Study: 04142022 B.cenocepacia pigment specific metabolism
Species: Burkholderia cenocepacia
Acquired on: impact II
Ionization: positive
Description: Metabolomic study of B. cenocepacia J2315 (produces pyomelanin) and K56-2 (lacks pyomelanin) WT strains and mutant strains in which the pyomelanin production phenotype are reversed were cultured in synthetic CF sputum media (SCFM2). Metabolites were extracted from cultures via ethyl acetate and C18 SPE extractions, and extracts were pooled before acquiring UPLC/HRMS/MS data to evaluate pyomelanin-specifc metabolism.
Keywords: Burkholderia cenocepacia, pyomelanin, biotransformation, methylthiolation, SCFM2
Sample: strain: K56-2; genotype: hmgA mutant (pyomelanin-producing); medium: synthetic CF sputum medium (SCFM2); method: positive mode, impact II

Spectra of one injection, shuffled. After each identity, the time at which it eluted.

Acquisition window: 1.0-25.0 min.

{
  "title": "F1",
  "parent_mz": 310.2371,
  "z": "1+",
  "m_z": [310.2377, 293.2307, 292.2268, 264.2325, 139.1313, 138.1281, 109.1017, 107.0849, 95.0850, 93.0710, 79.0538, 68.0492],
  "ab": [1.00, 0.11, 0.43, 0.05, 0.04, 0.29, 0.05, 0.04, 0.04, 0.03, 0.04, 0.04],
  "ion": ["C18H32NO3+ (precursor)", "", "C18H30NO2+ (H2O lost)", "C17H30NO+ (CH2O2 lost)", "", "C9H16N+", "C8H13+", "C8H11+", "C7H11+", "", "C6H7+", "C4H6N+"]
}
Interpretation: The ion is C18H32NO3+. Retention 6.6 min.

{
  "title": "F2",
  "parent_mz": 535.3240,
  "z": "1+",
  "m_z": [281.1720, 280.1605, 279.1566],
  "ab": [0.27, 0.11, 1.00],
  "ion": ["C14H26NaO4+", "", "C14H24NaO4+"]
}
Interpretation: The ion is C28H48NaO8+. Retention 7.4 min.

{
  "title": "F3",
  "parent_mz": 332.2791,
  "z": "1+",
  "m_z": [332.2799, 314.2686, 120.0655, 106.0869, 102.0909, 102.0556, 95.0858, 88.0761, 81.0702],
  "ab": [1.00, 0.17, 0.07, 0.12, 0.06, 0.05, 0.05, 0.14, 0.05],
  "ion": ["C18H38NO4+ (precursor)", "C18H36NO3+ (H2O lost)", "C4H10NO3+", "C4H12NO2+", "C5H12NO+", "C4H8NO2+", "C7H11+", "C4H10NO+", "C6H9+"]
}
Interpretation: The ion is C18H38NO4+. Retention 7.4 min.
Chance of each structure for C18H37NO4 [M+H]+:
17% O=C(O)CCCCCCCCCCCCCN(CCO)CCO (in silico)
83% something else

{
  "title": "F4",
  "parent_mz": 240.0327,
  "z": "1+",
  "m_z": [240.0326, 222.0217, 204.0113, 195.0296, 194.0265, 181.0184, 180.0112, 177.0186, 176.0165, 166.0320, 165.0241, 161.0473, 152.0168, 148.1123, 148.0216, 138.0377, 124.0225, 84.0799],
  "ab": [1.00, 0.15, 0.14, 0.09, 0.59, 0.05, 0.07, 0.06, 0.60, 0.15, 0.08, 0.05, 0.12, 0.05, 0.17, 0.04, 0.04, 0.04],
  "ion": ["C10H10NO4S+ (precursor)", "C10H8NO3S+ (H2O lost)", "C10H6NO2S+ (2 H2O lost)", "", "C9H8NO2S+ (CH2O2 lost)", "", "C8H6NO2S+ (C2H4O2 lost)", "", "C9H6NOS+ (CH2O2 + H2O lost)", "C8H8NOS+ (C2H2O3 lost)", "C8H7NOS+•", "", "C7H6NOS+ (C3H4O3 lost)", "", "C8H6NS+ (C2H4O4 lost)", "C7H8NS+", "C6H6NS+", ""]
}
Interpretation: C10H10NO4S+; most likely C10H9NO4S as [M+H]+. No structure assigned. Retention 3.0 min.
Chance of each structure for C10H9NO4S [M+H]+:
7% 3-(1,3-benzothiazol-2-yl)-2,3-dihydroxypropanoic acid, O=C(O)C(O)C(O)c1nc2ccccc2s1
4% 2-hydroxy-2-(3-oxo-4H-1,4-benzothiazin-2-yl)acetic acid, O=C(O)C(O)C1Sc2ccccc2NC1=O
89% something else

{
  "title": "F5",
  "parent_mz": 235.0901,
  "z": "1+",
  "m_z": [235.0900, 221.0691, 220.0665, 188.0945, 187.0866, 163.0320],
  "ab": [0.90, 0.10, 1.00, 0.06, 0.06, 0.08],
  "ion": ["C12H15N2OS+ (precursor)", "", "C11H12N2OS+•", "", "C11H11N2O+ (CH4S lost)", "C8H7N2S+ (C4H8O lost)"]
}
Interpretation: C12H15N2OS+; most likely C12H14N2OS as [M+H]+. No structure assigned. Retention 3.2 min.

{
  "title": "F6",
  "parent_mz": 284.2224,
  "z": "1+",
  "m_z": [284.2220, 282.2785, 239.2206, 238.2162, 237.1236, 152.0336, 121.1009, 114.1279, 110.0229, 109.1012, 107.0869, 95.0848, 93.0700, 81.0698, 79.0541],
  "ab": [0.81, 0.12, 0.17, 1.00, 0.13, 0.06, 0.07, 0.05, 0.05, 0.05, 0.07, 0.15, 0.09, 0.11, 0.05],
  "ion": ["C16H30NO3+ (precursor)", "", "", "C15H28NO+ (CH2O2 lost)", "", "", "C9H13+", "C7H16N+", "C5H4NO2+", "C8H13+", "", "C7H11+", "C7H9+", "C6H9+", "C6H7+"]
}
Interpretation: The ion is C16H30NO3+. Retention 7.0 min.

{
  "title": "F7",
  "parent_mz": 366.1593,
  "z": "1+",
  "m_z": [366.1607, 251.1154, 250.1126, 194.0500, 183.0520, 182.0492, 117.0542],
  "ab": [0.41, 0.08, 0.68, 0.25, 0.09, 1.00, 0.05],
  "ion": ["C16H24N5O3S+ (precursor)", "", "C11H16N5S+", "C7H8N5S+", "", "C6H8N5S+", "C5H9O3+"]
}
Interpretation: C16H24N5O3S+; most likely C16H23N5O3S as [M+H]+. No structure assigned. Retention 7.8 min.
Chance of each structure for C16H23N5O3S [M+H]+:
19% CSc1nc(NCC=C(C)C)c2ncn(C3CC(O)C(CO)O3)c2n1 (in silico)
81% something else

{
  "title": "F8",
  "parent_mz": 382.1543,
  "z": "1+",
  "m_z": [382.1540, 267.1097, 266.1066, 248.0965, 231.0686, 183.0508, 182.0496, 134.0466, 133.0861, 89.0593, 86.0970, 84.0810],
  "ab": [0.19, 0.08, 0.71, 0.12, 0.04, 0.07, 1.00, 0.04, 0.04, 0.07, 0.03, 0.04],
  "ion": ["C16H24N5O4S+ (precursor)", "", "C11H16N5OS+", "C11H14N5S+", "C10H15O4S+", "", "C6H8N5S+", "", "", "", "", ""]
}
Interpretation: C16H24N5O4S+; most likely C16H23N5O4S as [M+H]+. No structure assigned. Retention 5.7 min.
Chance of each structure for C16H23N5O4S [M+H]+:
20% CSc1nc(NCC=C(C)CO)c2ncn(C3CC(O)C(CO)O3)c2n1 (in silico)
80% something else

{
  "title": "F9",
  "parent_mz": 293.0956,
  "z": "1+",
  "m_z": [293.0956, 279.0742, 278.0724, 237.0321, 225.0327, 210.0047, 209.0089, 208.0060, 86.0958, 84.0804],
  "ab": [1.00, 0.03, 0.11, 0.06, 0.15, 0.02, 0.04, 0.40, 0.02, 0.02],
  "ion": ["C14H17N2O3S+ (precursor)", "", "C13H14N2O3S+•", "C10H9N2O3S+ (C4H8 lost)", "C9H9N2O3S+ (C5H8 lost)", "", "", "C9H6NO3S+ (C5H11N lost)", "C5H12N+", "C5H10N+"]
}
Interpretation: Best ion formula, uncertain: C14H17N2O3S+. Retention 4.7 min.
